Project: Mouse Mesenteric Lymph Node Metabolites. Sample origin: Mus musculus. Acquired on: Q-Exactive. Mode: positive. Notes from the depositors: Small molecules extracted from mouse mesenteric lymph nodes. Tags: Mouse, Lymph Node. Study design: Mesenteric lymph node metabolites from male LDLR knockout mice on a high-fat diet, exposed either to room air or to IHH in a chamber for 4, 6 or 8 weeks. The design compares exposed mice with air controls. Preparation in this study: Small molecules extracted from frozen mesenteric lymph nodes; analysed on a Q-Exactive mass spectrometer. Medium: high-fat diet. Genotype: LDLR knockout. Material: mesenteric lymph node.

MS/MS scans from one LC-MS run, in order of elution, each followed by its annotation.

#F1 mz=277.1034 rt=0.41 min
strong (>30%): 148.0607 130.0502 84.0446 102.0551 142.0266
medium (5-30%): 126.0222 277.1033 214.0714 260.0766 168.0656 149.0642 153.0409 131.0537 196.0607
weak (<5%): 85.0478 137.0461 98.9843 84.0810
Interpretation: Neutral formula C10H16N2O7 ([M+H]+); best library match .gamma.-Glutamyl-L-glutamic Acid, SMILES NC(CCC(=O)NC(CCC(=O)O)C(=O)O)C(=O)O. A positional isomer or stereoisomer could give the same spectrum.
Peak formulas, by exact mass: m/z 84.0446 C4H6NO+ | m/z 84.0810 C5H10N+ | m/z 102.0551 C4H8NO2+ from *CCC(N)C(=O)O | m/z 130.0502 C5H8NO3+ from *C(=O)CCC(N)C(=O)O | m/z 142.0266 C6H6O4+• | m/z 148.0607 C5H10NO4+ from *NC(CCC(=O)O)C(=O)O | m/z 168.0656 C8H10NO3+ | m/z 196.0607 C9H10NO4+ | m/z 214.0714 C9H12NO5+ | m/z 260.0766 C10H14NO7+ | m/z 277.1033 C10H17N2O7+ precursor

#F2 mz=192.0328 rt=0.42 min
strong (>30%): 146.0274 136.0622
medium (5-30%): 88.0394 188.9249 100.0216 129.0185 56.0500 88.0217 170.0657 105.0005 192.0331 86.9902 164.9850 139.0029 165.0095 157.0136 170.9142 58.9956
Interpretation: Likely formula C6H9NO4S ([M+H]+, ion C6H10NO4S+). Likely class: Carboxylic acids and derivatives.
Structure candidates for C6H9NO4S [M+H]+, most likely first: 26% 2-methyl-1,3-thiazolidine-2,4-dicarboxylic acid, CC1(C(=O)O)NC(C(=O)O)CS1 | 12% thiomorpholine-3,5-dicarboxylic acid, O=C(O)C1CSCC(C(=O)O)N1 | 10% 2-(carboxymethyl)-1,3-thiazolidine-4-carboxylic acid, O=C(O)CC1NC(C(=O)O)CS1 | 7% thiomorpholine-2,5-dicarboxylic acid, O=C(O)C1CSC(C(=O)O)CN1 | 45% not listed
Peak formulas, by exact mass: m/z 56.0500 C3H6N+ | m/z 58.9956 C2H3S+ | m/z 86.9902 C3H3OS+ | m/z 88.0217 C3H6NS+ | m/z 88.0394 C3H6NO2+ | m/z 100.0216 C4H6NS+ | m/z 105.0005 C3H5O2S+ | m/z 129.0185 C5H5O4+ | m/z 146.0274 C5H8NO2S+ | m/z 192.0331 C6H10NO4S+ precursor

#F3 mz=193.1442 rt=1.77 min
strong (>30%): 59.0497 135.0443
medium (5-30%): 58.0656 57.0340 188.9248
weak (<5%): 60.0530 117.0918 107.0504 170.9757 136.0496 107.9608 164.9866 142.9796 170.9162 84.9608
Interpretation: Likely formula C9H20O4 ([M+H]+, ion C9H21O4+). Likely class: Organooxygen compounds.
Structure candidates for C9H20O4 [M+H]+, most likely first: 34% 2-[2-(2-hydroxypropoxy)propoxy]propan-1-ol, CC(O)COC(C)COC(C)CO | 28% 3-[3-(3-hydroxypropoxy)propoxy]propan-1-ol, OCCCOCCCOCCCO | 5% 1-[2-(2-hydroxypropoxy)propoxy]propan-2-ol, CC(O)COCC(C)OCC(C)O | 33% not listed
Peak formulas, by exact mass: m/z 57.0340 C3H5O+ | m/z 59.0497 C3H7O+ | m/z 117.0918 C6H13O2+

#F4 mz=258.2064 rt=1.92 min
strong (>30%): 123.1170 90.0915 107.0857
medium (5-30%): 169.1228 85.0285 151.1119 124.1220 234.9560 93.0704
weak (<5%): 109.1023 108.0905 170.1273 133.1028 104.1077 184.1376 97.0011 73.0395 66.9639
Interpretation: The ion is C14H28NO3+.
Peak formulas, by exact mass: m/z 85.0285 C4H5O2+ | m/z 90.0915 C4H12NO+ | m/z 93.0704 C7H9+ | m/z 107.0857 C8H11+ | m/z 109.1023 C8H13+ | m/z 123.1170 C9H15+ | m/z 169.1228 C10H17O2+

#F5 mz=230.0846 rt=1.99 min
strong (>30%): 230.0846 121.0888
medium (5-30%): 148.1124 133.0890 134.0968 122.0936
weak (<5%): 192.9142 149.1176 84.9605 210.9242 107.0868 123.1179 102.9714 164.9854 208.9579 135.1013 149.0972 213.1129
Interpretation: Likely formula C10H15NO3S ([M+H]+, ion C10H16NO3S+).
Structure candidates for C10H15NO3S [M+H]+, most likely first: 10% Cc1cccc(C)c1NCCS(=O)(=O)O (in silico) | 6% Cc1ccc(N(C)CCS(=O)(=O)O)cc1 (in silico) | 3% Cc1cccc(NCCS(=O)(=O)O)c1C (in silico) | 81% not listed
Peak formulas, by exact mass: m/z 121.0888 C8H11N+• | m/z 133.0890 C9H11N+• | m/z 134.0968 C9H12N+ | m/z 148.1124 C10H14N+ | m/z 230.0846 C10H16NO3S+ precursor

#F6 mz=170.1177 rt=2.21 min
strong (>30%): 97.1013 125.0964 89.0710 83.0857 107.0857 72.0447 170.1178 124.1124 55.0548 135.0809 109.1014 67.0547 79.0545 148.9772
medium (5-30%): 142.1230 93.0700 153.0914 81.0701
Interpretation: The ion is C9H16NO2+.
Peak formulas, by exact mass: m/z 55.0548 C4H7+ | m/z 67.0547 C5H7+ | m/z 72.0447 C3H6NO+ | m/z 79.0545 C6H7+ | m/z 81.0701 C6H9+ | m/z 83.0857 C6H11+ | m/z 93.0700 C7H9+ | m/z 97.1013 C7H13+ | m/z 107.0857 C8H11+ | m/z 109.1014 C8H13+ | m/z 124.1124 C8H14N+ | m/z 125.0964 C8H13O+ | m/z 135.0809 C9H11O+ | m/z 142.1230 C8H16NO+ | m/z 153.0914 C9H13O2+ | m/z 170.1178 C9H16NO2+ precursor

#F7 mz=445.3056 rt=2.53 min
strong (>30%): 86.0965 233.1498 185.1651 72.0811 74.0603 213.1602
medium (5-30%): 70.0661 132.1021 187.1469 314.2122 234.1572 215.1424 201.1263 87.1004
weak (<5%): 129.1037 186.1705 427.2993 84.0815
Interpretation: Likely formula C21H40N4O6 ([M+H]+, ion C21H41N4O6+).
Peak formulas, by exact mass: m/z 70.0661 C4H8N+ | m/z 72.0811 C4H10N+ | m/z 74.0603 C3H8NO+ | m/z 86.0965 C5H12N+ | m/z 132.1021 C6H14NO2+ | m/z 185.1651 C10H21N2O+ | m/z 187.1469 C14H19+ | m/z 213.1602 C11H21N2O2+ | m/z 215.1424 C15H19O+ | m/z 233.1498 C10H21N2O4+ | m/z 314.2122 C20H28NO2+

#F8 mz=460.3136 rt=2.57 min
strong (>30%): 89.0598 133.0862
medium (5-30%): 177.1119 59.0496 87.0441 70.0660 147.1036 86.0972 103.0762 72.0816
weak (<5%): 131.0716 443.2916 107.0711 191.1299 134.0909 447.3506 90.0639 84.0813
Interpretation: Likely formula C20H42O10 ([M+NH4]+, ion C20H46NO10+). Likely class: Organooxygen compounds.
Structure candidates for C20H42O10 [M+NH4]+, most likely first: 9% CC(O)COC(C)COCCOCCOCCOCCOCCOCCOCCO (in silico) | 6% CC(CO)OCC(C)OCCOCCOCCOCCOCCOCCOCCO (in silico) | 85% not listed
Peak formulas, by exact mass: m/z 59.0496 C3H7O+ | m/z 87.0441 C4H7O2+ | m/z 89.0598 C4H9O2+ | m/z 103.0762 C5H11O2+ | m/z 133.0862 C6H13O3+ | m/z 177.1119 C8H17O4+

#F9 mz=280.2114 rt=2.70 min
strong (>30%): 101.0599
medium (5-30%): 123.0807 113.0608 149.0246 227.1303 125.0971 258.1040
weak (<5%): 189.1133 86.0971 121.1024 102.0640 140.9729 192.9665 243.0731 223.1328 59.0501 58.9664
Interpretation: Likely formula C13H26O5 ([M+NH4]+, ion C13H30NO5+).
Peak formulas, by exact mass: m/z 101.0599 C5H9O2+ | m/z 113.0608 C6H9O2+ | m/z 121.1024 C9H13+ | m/z 123.0807 C8H11O+ | m/z 125.0971 C8H13O+

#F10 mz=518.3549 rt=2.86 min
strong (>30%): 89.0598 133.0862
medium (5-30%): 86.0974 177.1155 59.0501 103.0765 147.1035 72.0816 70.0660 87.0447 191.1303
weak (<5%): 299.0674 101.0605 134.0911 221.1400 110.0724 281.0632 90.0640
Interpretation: Likely formula C23H48O11 ([M+NH4]+, ion C23H52NO11+). Likely class: Organooxygen compounds.
Structure candidates for C23H48O11 [M+NH4]+, most likely first: 15% CC(C)OCCOCCOCCOCCOCCOCCOCCOCCOCCOCCO | 12% CCOCCOCCOCCOCCOCCOCCOCCOCCOCCOCCOC | 5% CCCOCCOCCOCCOCCOCCOCCOCCOCCOCCOCCO | 68% not listed
Peak formulas, by exact mass: m/z 59.0501 C3H7O+ | m/z 87.0447 C4H7O2+ | m/z 89.0598 C4H9O2+ | m/z 101.0605 C5H9O2+ | m/z 103.0765 C5H11O2+ | m/z 133.0862 C6H13O3+ | m/z 177.1155 C11H15NO+•

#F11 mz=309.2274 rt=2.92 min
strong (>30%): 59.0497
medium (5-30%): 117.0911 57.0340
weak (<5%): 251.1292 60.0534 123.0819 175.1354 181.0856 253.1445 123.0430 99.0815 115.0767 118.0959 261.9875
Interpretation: Likely formula C15H32O6 ([M+H]+, ion C15H33O6+). Likely class: Organooxygen compounds.
Structure candidates for C15H32O6 [M+H]+, most likely first: 28% PPG (5), CC(O)COC(C)COC(C)COC(C)COC(C)CO | 8% CC(O)COCC(C)OC(C)COCC(C)OC(C)CO | 4% CC(O)COC(C)COCC(C)OCC(C)OCC(C)O | 3% OCCCOCCCOCCCOCCCOCCCO | 57% not listed
Peak formulas, by exact mass: m/z 57.0340 C3H5O+ | m/z 59.0497 C3H7O+ | m/z 117.0911 C6H13O2+

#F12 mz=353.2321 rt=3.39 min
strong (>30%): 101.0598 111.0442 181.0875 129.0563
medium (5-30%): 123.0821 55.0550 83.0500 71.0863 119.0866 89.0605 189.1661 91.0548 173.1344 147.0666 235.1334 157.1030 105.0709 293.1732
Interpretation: Level 3: related to the [M+H]+ ion of a known compound, CCC=CCC(O)C=CC1C(O)CC2OC(=CCCCC(=O)O)CC21, with +H2 (+2.0157 Da). Likely C20H32O5, observed as [M+H]+. The scaffold is a hypothesis.
Peak formulas, by exact mass: m/z 55.0550 C4H7+ | m/z 71.0863 C5H11+ | m/z 83.0500 C5H7O+ | m/z 91.0548 C7H7+ | m/z 101.0598 C5H9O2+ | m/z 105.0709 C8H9+ | m/z 111.0442 C6H7O2+ | m/z 119.0866 C9H11+ | m/z 147.0666 C6H11O4+ | m/z 181.0875 C10H13O3+

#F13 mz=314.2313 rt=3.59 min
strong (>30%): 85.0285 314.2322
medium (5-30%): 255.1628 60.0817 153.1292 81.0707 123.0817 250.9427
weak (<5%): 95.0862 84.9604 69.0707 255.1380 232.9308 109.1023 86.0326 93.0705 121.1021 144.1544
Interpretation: The ion is C17H32NO4+. Likely class: Fatty Acyls.
Peak formulas, by exact mass: m/z 60.0817 C3H10N+ | m/z 81.0707 C6H9+ | m/z 85.0285 C4H5O2+ | m/z 95.0862 C7H11+ | m/z 123.0817 C8H11O+ | m/z 314.2322 C17H32NO4+ precursor

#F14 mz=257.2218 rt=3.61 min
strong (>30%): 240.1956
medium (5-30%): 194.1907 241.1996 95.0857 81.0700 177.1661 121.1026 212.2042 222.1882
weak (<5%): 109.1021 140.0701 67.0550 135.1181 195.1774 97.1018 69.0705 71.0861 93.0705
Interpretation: Likely formula C14H28N2O2 ([M+H]+, ion C14H29N2O2+). Likely class: Fatty Acyls.
Structure candidates, most likely first: 44% tetradecanediamide, NC(=O)CCCCCCCCCCCCC(N)=O as [M+H]+ | 7% 13-cyanotridecanoic acid, N#CCCCCCCCCCCCCC(=O)O as [M+NH4]+ | 49% not listed
Peak formulas, by exact mass: m/z 81.0700 C6H9+ | m/z 95.0857 C7H11+ | m/z 194.1907 C13H24N+ | m/z 240.1956 C14H26NO2+

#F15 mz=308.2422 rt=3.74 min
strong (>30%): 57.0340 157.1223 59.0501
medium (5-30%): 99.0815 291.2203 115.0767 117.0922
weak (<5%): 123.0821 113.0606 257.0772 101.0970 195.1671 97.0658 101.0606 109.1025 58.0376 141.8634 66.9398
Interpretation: Likely formula C15H30O5 ([M+NH4]+, ion C15H34NO5+).
Structure candidates for C15H30O5 [M+NH4]+, most likely first: 44% C=CCOCC(C)OCC(C)OCC(C)OCC(C)O | 9% 2-[2-[2-(2-prop-2-enoxypropoxy)propoxy]propoxy]propan-1-ol, C=CCOC(C)COC(C)COC(C)COC(C)CO | 3% CC1COC(C)COC(C)COC(C)COC(C)CO1 (in silico) | 44% not listed
Peak formulas, by exact mass: m/z 57.0340 C3H5O+ | m/z 59.0501 C3H7O+ | m/z 99.0815 C6H11O+ | m/z 113.0606 C6H9O2+ | m/z 115.0767 C6H11O2+ | m/z 117.0922 C6H13O2+ | m/z 157.1223 C9H17O2+

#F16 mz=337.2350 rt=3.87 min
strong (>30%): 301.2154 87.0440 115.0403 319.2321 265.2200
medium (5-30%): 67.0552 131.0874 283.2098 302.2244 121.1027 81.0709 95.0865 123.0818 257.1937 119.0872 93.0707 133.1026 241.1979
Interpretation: The ion is C20H33O4+.
Structure candidates, most likely first: 30% dinoprost, CCCCCC(O)C=CC1C(O)CC(O)C1CC=CCCCC(=O)O as [M+H-H2O]+ | 26% PGB1, CCCCCC(O)C=CC1=C(CCCCCCC(=O)O)C(=O)CC1 as [M+H]+ | 4% Prostaglandin F2-alpha 1,11-lactone, CCCCCC(O)C=CC1C2CC(O)C1CC=CCCCC(=O)O2 as [M+H]+ | 40% not listed
Peak formulas, by exact mass: m/z 67.0552 C5H7+ | m/z 81.0709 C6H9+ | m/z 87.0440 C4H7O2+ | m/z 93.0707 C7H9+ | m/z 95.0865 C7H11+ | m/z 115.0403 C5H7O3+ | m/z 123.0818 C8H11O+ | m/z 133.1026 C10H13+ | m/z 301.2154 C20H29O2+ | m/z 302.2244 C20H30O2+•

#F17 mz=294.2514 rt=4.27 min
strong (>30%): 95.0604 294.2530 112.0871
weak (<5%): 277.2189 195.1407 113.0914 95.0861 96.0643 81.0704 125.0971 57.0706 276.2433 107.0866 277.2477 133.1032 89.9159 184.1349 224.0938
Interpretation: Likely formula C17H31N3O ([M+H]+, ion C17H32N3O+). Likely class: Fatty Acyls.
Peak formulas, by exact mass: m/z 95.0604 C5H7N2+ | m/z 112.0871 C5H10N3+ | m/z 294.2530 C17H32N3O+ precursor

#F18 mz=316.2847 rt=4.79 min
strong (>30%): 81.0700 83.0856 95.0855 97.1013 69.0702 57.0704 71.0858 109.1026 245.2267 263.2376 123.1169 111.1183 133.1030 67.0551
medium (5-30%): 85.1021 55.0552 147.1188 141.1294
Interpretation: The ion is C18H38NO3+.
Peak formulas, by exact mass: m/z 55.0552 C4H7+ | m/z 57.0704 C4H9+ | m/z 67.0551 C5H7+ | m/z 69.0702 C5H9+ | m/z 71.0858 C5H11+ | m/z 81.0700 C6H9+ | m/z 83.0856 C6H11+ | m/z 85.1021 C6H13+ | m/z 95.0855 C7H11+ | m/z 97.1013 C7H13+ | m/z 109.1026 C8H13+ | m/z 123.1169 C9H15+ | m/z 245.2267 C18H29+ | m/z 263.2376 C18H31O+

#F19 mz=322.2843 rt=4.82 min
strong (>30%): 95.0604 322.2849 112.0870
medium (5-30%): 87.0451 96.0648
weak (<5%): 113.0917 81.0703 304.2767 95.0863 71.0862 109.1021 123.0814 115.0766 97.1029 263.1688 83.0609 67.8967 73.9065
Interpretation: Likely formula C19H35N3O ([M+H]+, ion C19H36N3O+). Likely class: Fatty Acyls.
Structure candidates for C19H35N3O [M+H]+, most likely first: 17% histamine-C14:0, CCCCCCCCCCCCCC(=O)NCCc1ncc[nH]1 | 83% not listed
Peak formulas, by exact mass: m/z 95.0604 C5H7N2+ | m/z 112.0870 C5H10N3+ | m/z 322.2849 C19H36N3O+ precursor

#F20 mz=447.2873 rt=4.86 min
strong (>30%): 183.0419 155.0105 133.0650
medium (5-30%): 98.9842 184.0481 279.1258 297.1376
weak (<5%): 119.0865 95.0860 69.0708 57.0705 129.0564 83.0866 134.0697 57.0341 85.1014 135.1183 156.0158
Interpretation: The ion is C23H44O6P+. This ion alone may not settle the call.
Peak formulas, by exact mass: m/z 98.9842 H4O4P+ | m/z 119.0865 C9H11+ | m/z 133.0650 C9H9O+ | m/z 155.0105 C3H8O5P+ | m/z 183.0419 C5H12O5P+

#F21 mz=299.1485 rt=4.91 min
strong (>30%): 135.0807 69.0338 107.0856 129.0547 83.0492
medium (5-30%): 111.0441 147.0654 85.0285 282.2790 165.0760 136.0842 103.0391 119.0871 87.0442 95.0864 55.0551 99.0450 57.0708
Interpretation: Likely formula C15H22O6 ([M+H]+, ion C15H23O6+).
Structure candidates for C15H22O6 [M+H]+, most likely first: 14% Cc1ccc(C2OCC(O)C(C(O)C(O)CO)O2)cc1C | 11% Cc1ccc(C2OC(CO)C(O)C(C(O)CO)O2)cc1C | 5% Cc1ccc(C2OCC(O)C(C(O)C(O)CO)O2)c(C)c1 | 70% not listed
Peak formulas, by exact mass: m/z 55.0551 C4H7+ | m/z 57.0708 C4H9+ | m/z 69.0338 C4H5O+ | m/z 83.0492 C5H7O+ | m/z 85.0285 C4H5O2+ | m/z 87.0442 C4H7O2+ | m/z 95.0864 C7H11+ | m/z 99.0450 C5H7O2+ | m/z 103.0391 C4H7O3+ | m/z 107.0856 C8H11+ | m/z 111.0441 C6H7O2+ | m/z 129.0547 C6H9O3+ | m/z 135.0807 C9H11O+ | m/z 147.0654 C6H11O4+ | m/z 165.0760 C6H13O5+

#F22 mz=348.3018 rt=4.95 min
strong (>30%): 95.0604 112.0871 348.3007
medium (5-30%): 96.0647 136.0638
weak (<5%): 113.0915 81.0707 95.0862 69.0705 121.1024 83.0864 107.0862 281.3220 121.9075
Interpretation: Likely formula C21H37N3O ([M+H]+, ion C21H38N3O+).
Peak formulas, by exact mass: m/z 95.0604 C5H7N2+ | m/z 112.0871 C5H10N3+ | m/z 348.3007 C21H38N3O+ precursor

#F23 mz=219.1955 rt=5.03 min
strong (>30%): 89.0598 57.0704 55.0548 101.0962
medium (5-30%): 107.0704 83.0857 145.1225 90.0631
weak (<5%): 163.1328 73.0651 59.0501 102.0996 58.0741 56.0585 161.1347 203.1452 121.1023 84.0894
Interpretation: The ion is C12H27O3+. Likely class: Organooxygen compounds.
Peak formulas, by exact mass: m/z 55.0548 C4H7+ | m/z 57.0704 C4H9+ | m/z 83.0857 C6H11+ | m/z 101.0962 C6H13O+ | m/z 107.0704 C4H11O3+ | m/z 145.1225 C8H17O2+ | m/z 163.1328 C8H19O3+

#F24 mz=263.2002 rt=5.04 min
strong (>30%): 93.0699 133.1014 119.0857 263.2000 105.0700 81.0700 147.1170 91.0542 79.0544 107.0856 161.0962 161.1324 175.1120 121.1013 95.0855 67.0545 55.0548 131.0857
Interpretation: The ion is C17H27O2+.
Peak formulas, by exact mass: m/z 55.0548 C4H7+ | m/z 67.0545 C5H7+ | m/z 79.0544 C6H7+ | m/z 81.0700 C6H9+ | m/z 91.0542 C7H7+ | m/z 93.0699 C7H9+ | m/z 95.0855 C7H11+ | m/z 105.0700 C8H9+ | m/z 107.0856 C8H11+ | m/z 119.0857 C9H11+ | m/z 121.1013 C9H13+ | m/z 131.0857 C10H11+ | m/z 133.1014 C10H13+ | m/z 147.1170 C11H15+ | m/z 161.0962 C11H13O+ | m/z 161.1324 C12H17+ | m/z 175.1120 C12H15O+ | m/z 263.2000 C17H27O2+ precursor

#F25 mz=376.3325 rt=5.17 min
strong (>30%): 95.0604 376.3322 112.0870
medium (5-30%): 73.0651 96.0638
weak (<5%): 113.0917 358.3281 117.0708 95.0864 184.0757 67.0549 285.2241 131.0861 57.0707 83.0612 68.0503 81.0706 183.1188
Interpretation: Likely formula C23H41N3O ([M+H]+, ion C23H42N3O+). Likely class: Fatty Acyls.
Peak formulas, by exact mass: m/z 73.0651 C4H9O+ | m/z 95.0604 C5H7N2+ | m/z 112.0870 C5H10N3+ | m/z 376.3322 C23H42N3O+ precursor

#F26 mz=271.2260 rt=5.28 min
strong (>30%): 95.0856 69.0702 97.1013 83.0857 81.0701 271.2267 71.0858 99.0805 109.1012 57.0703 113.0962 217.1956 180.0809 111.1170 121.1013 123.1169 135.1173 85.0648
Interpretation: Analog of FA 18:2;O; mass difference -26.0157, -C2H2. Ion C16H31O3+, neutral C16H30O3. Probably C2H2 fewer; the site is not known. The link is tentative.
Peak formulas, by exact mass: m/z 57.0703 C4H9+ | m/z 69.0702 C5H9+ | m/z 71.0858 C5H11+ | m/z 81.0701 C6H9+ | m/z 83.0857 C6H11+ | m/z 85.0648 C5H9O+ | m/z 95.0856 C7H11+ | m/z 97.1013 C7H13+ | m/z 99.0805 C6H11O+ | m/z 109.1012 C8H13+ | m/z 111.1170 C8H15+ | m/z 113.0962 C7H13O+ | m/z 121.1013 C9H13+ | m/z 123.1169 C9H15+ | m/z 135.1173 C10H15+ | m/z 217.1956 C16H25+ | m/z 271.2267 C16H31O3+ precursor

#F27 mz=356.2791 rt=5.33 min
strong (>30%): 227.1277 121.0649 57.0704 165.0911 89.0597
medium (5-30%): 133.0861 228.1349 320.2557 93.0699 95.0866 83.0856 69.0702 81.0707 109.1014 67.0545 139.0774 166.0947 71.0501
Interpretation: Likely formula C20H34O4 ([M+NH4]+, ion C20H38NO4+).
Structure candidates for C20H34O4 [M+NH4]+, most likely first: 44% CC(C)(C)CC(C)(C)c1ccc(OCCOCCOCCO)cc1 | 6% 2-[2-[2-(2,6-ditert-butylphenoxy)ethoxy]ethoxy]ethanol, CC(C)(C)c1cccc(C(C)(C)C)c1OCCOCCOCCO | 50% not listed
Peak formulas, by exact mass: m/z 57.0704 C4H9+ | m/z 67.0545 C5H7+ | m/z 69.0702 C5H9+ | m/z 71.0501 C4H7O+ | m/z 81.0707 C6H9+ | m/z 83.0856 C6H11+ | m/z 93.0699 C7H9+ | m/z 95.0866 C7H11+ | m/z 109.1014 C8H13+ | m/z 121.0649 C8H9O+ | m/z 165.0911 C10H13O2+ | m/z 227.1277 C12H19O4+

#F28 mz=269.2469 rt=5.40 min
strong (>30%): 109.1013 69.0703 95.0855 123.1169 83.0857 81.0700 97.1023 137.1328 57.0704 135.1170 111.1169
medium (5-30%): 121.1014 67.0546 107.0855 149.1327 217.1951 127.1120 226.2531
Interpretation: Likely formula C17H32O2 ([M+H]+, ion C17H33O2+).
Structure candidates for C17H32O2 [M+H]+, most likely first: 16% CC(O)CC1C(C)(O)CCC2C(C)(C)CCCC21C | 84% not listed
Peak formulas, by exact mass: m/z 57.0704 C4H9+ | m/z 67.0546 C5H7+ | m/z 69.0703 C5H9+ | m/z 81.0700 C6H9+ | m/z 83.0857 C6H11+ | m/z 95.0855 C7H11+ | m/z 97.1023 C7H13+ | m/z 107.0855 C8H11+ | m/z 109.1013 C8H13+ | m/z 111.1169 C8H15+ | m/z 121.1014 C9H13+ | m/z 123.1169 C9H15+ | m/z 127.1120 C8H15O+ | m/z 135.1170 C10H15+ | m/z 137.1328 C10H17+ | m/z 217.1951 C16H25+

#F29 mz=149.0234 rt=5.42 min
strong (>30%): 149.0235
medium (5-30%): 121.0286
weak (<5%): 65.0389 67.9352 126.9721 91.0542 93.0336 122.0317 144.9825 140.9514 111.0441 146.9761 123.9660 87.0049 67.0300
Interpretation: The ion is C8H5O3+. Possibly formed in the source.
Peak formulas, by exact mass: m/z 65.0389 C5H5+ | m/z 93.0336 C6H5O+ | m/z 121.0286 C7H5O2+ | m/z 149.0235 C8H5O3+ precursor
